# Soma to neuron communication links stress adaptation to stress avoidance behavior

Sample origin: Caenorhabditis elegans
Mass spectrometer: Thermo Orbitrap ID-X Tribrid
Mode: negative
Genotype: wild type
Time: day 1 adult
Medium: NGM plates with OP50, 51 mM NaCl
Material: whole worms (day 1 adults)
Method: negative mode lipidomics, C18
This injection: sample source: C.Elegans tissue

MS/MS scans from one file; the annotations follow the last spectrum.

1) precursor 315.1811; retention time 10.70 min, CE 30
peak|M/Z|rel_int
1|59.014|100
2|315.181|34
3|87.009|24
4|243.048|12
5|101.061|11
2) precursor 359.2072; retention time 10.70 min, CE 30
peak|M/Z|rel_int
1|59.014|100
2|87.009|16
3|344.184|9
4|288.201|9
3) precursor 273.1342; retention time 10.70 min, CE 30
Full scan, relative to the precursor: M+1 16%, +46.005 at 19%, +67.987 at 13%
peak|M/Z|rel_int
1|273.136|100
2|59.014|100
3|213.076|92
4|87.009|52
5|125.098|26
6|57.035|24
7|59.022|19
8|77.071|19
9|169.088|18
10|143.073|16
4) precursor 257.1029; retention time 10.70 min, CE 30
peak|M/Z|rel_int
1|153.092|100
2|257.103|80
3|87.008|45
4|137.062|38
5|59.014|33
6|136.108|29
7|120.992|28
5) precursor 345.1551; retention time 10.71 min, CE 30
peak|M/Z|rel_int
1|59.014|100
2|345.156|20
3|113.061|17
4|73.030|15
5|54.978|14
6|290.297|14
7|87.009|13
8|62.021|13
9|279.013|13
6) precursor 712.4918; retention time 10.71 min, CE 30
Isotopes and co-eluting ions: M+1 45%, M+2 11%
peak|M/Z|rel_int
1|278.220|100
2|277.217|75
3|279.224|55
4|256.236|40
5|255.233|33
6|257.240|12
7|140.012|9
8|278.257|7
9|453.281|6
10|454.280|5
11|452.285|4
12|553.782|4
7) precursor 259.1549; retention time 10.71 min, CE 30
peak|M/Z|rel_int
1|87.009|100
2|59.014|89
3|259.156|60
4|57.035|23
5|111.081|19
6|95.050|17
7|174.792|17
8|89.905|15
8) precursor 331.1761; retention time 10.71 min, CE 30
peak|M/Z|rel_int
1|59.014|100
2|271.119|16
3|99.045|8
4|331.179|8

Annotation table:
1 (315.1811): The ion is C16H27O6-. Confidence 0.97.
2 (359.2072): The ion is C18H31O7-.
3 (273.1342): The ion is C13H21O6-. Confidence 1.00.
4 (257.1029): The ion is C12H17O6-.
5 (345.1551): The ion is C16H25O8-. Confidence 0.97.
6 (712.4918): [M-H]- of PE 16:0_18:3, C39H72NO8P (rule-based lipid annotation).
7 (259.1549): The ion is C13H23O5-.
8 (331.1761): The ion is C16H27O7-. Confidence 0.98.
